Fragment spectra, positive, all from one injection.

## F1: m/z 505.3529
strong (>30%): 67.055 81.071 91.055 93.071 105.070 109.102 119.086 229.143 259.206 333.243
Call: The ion is C30H49O6+. Energy setting: 27.5.

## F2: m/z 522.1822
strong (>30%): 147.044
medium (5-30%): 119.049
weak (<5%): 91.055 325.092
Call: Likely formula C21H28O14 ([M+NH4]+, ion C21H32NO14+). Energy setting: 27.5.

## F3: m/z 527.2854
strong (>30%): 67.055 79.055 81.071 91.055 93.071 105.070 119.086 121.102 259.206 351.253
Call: The ion is C27H43O10+. Energy setting: 27.5.

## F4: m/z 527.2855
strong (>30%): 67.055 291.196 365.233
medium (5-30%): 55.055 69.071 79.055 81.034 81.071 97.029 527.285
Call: The ion is C27H43O10+. Energy setting: 27.5.

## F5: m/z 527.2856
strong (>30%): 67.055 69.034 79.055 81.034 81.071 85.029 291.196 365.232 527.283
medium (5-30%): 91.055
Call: The ion is C27H43O10+. Energy setting: 27.5.

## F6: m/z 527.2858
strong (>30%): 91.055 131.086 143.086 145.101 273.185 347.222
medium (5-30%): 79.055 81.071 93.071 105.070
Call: The ion is C27H43O10+. Energy setting: 27.5.

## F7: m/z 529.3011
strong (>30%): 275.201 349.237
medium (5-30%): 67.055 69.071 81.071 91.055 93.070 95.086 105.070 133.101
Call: The ion is C27H45O10+. Energy setting: 27.5.
Structure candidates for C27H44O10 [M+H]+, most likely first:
CCC=CCC1C(=O)C=CC1CCCCCCCC(=O)OCC(O)COC1OC(CO)C(O)C(O)C1O (11%)
not listed (89%)

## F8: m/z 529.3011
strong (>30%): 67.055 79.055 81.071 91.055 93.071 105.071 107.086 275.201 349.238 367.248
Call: The ion is C27H45O10+. Energy setting: 27.5.
Structure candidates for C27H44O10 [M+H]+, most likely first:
CCC=CCC1C(=O)C=CC1CCCCCCCC(=O)OCC(O)COC1OC(CO)C(O)C(O)C1O (11%)
not listed (89%)

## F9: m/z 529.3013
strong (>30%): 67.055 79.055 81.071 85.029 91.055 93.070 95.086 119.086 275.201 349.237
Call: The ion is C27H45O10+. Energy setting: 27.5.
Structure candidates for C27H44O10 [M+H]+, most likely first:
CCC=CCC1C(=O)C=CC1CCCCCCCC(=O)OCC(O)COC1OC(CO)C(O)C(O)C1O (11%)
not listed (89%)

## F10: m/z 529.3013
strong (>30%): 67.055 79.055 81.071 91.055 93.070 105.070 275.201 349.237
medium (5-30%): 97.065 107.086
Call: The ion is C27H45O10+. Energy setting: 27.5.
Structure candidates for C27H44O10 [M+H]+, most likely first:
CCC=CCC1C(=O)C=CC1CCCCCCCC(=O)OCC(O)COC1OC(CO)C(O)C(O)C1O (11%)
not listed (89%)

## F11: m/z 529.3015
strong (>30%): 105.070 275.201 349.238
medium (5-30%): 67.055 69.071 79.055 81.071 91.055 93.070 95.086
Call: The ion is C27H45O10+. Energy setting: 27.5.
Structure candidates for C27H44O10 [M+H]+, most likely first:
CCC=CCC1C(=O)C=CC1CCCCCCCC(=O)OCC(O)COC1OC(CO)C(O)C(O)C1O (11%)
not listed (89%)

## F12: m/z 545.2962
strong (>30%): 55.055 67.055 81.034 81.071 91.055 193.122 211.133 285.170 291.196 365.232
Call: The ion is C27H45O11+. Energy setting: 27.5.

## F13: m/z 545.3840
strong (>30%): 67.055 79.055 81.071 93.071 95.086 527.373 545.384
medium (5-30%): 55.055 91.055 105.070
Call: The ion is C33H53O6+. Energy setting: 27.5.

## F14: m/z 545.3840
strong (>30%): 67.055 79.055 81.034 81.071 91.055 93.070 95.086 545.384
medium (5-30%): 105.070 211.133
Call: The ion is C33H53O6+. Energy setting: 27.5.

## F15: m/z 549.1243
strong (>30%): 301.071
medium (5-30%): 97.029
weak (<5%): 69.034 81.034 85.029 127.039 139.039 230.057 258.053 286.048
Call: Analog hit: Quercetin 3-O-malonylglucoside | O=C(O)CC(=O)OCC1OC(Oc2c(-c3ccc(O)c(O)c3)oc3cc(O)cc(O)c3c2=O)C(O)C(O)C1O | [M+H]+ | delta -1.9793 | +CH2 -O. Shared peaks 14, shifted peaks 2. So [M+H]+ of C25H24O14. The scaffold is a hypothesis. Energy setting: 27.5.

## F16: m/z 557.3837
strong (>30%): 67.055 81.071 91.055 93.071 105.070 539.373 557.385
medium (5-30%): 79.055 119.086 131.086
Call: The ion is C34H53O6+. Energy setting: 27.5.

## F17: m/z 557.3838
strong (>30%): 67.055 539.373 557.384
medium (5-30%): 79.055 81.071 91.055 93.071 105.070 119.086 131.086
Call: The ion is C34H53O6+. Energy setting: 27.5.

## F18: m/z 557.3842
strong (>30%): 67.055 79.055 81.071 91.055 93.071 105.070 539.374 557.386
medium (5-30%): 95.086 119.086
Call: The ion is C34H53O6+. Energy setting: 27.5.

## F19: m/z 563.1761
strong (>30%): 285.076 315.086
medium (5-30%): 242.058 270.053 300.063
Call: Likely formula C27H30O13 ([M+H]+, ion C27H31O13+). Energy setting: 27.5.

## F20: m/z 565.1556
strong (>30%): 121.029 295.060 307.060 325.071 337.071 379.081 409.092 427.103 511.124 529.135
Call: Putatively Isoschaftoside (C26H28O14, [M+H]+): O=c1cc(-c2ccc(O)cc2)oc2c(C3OC(CO)C(O)C(O)C3O)c(O)c(C3OCC(O)C(O)C3O)c(O)c12 The isomer Schaftoside (O=c1cc(-c2ccc(O)cc2)oc2c(C3OCC(O)C(O)C3O)c(O)c(C3OC(CO)C(O)C(O)C3O)c(O)c12) fits about as well. Energy setting: 27.5.

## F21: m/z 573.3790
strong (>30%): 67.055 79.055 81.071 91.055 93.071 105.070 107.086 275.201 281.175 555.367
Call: The ion is C34H53O7+. Energy setting: 27.5.

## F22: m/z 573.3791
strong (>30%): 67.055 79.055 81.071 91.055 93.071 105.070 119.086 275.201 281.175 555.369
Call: The ion is C34H53O7+. Energy setting: 27.5.

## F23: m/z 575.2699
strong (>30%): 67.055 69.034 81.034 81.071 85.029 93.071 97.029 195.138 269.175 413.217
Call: The ion is C27H43O13+. Energy setting: 27.5.

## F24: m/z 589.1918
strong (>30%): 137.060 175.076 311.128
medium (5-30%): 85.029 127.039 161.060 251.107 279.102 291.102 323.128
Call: The ion is C29H33O13+. Energy setting: 27.5.

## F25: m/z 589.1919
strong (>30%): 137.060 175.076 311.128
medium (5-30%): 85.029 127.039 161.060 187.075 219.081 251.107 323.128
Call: The ion is C29H33O13+. Energy setting: 27.5.

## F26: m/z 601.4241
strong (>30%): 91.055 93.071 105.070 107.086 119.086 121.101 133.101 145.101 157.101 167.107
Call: The ion is C40H57O4+. Class: Prenol lipids. Energy setting: 27.5.

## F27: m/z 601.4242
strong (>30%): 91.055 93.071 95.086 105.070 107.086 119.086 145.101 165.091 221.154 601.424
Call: The ion is C40H57O4+. Energy setting: 27.5.

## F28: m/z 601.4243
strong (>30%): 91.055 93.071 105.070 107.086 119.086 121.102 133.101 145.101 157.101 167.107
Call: The ion is C40H57O4+. Class: Prenol lipids. Energy setting: 27.5.

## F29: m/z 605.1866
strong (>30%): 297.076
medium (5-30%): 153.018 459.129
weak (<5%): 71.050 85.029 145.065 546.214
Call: Likely formula C29H32O14 ([M+H]+, ion C29H33O14+). Class: Benzopyrans. Energy setting: 27.5.
Structure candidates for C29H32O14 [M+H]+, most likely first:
CC1OC(OCC2OC(Oc3cc(O)c4c(=O)cc(C=Cc5ccc(O)cc5)oc4c3)C(O)C(O)C2O)C(O)C(O)C1O (in silico) (21%)
not listed (79%)

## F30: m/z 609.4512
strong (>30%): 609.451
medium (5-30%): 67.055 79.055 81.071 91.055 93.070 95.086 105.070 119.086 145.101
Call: The ion is C39H61O5+. Energy setting: 27.5.

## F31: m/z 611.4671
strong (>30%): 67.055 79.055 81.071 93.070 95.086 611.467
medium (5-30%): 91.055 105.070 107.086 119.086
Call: The ion is C39H63O5+. Energy setting: 27.5.

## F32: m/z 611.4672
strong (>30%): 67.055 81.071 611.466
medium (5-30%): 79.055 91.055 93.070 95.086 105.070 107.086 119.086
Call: The ion is C39H63O5+. Energy setting: 27.5.

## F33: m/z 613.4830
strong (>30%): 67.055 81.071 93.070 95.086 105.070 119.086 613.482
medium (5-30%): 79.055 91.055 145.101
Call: Likely formula C39H64O5 ([M+H]+, ion C39H65O5+). Class: Glycerolipids. Energy setting: 27.5.

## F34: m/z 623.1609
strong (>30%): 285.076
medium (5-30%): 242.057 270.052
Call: The ion is C28H31O16+. Energy setting: 27.5.

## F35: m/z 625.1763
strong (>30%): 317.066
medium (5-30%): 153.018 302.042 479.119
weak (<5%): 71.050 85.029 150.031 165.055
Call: The ion is C28H33O16+. Class: Flavonoids. Energy setting: 27.5.

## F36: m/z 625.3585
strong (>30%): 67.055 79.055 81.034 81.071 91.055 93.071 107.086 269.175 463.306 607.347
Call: The ion is C33H53O11+. Energy setting: 27.5.

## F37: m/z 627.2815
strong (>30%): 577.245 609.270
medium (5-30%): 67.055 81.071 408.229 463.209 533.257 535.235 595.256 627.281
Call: Likely formula C35H38N4O7 ([M+H]+, ion C35H39N4O7+). Class: Tetrapyrroles and derivatives. Energy setting: 27.5.

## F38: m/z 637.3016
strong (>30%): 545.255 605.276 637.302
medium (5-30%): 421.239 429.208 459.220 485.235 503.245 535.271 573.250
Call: Likely formula C37H40N4O6 ([M+H]+, ion C37H41N4O6+). Class: Tetrapyrroles and derivatives. Energy setting: 27.5.
Structure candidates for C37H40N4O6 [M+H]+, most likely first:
C=Cc1c(C)c2cc3nc(c(CC(=O)OC)c4nc(cc5[nH]c(cc1[nH]2)c(C)c5CC)C(C)=C4C(=O)OC)C(=CCC(=O)OC)C3C (26%)
C=Cc1c(C)c2cc3nc(c(CCC(=O)OC)c4nc(cc5[nH]c(cc1[nH]2)c(C)c5CC)C(C)=C4C(=O)OC)C(CCC(=O)O)=C3C (3%)
not listed (71%)

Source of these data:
Organism listed for the study: Robinia pseudoacacia
Mass spectrometer: Q Exactive
Project: Reference metabolome of Robinia pseudoacacia, several tissues, redundant spectra removed
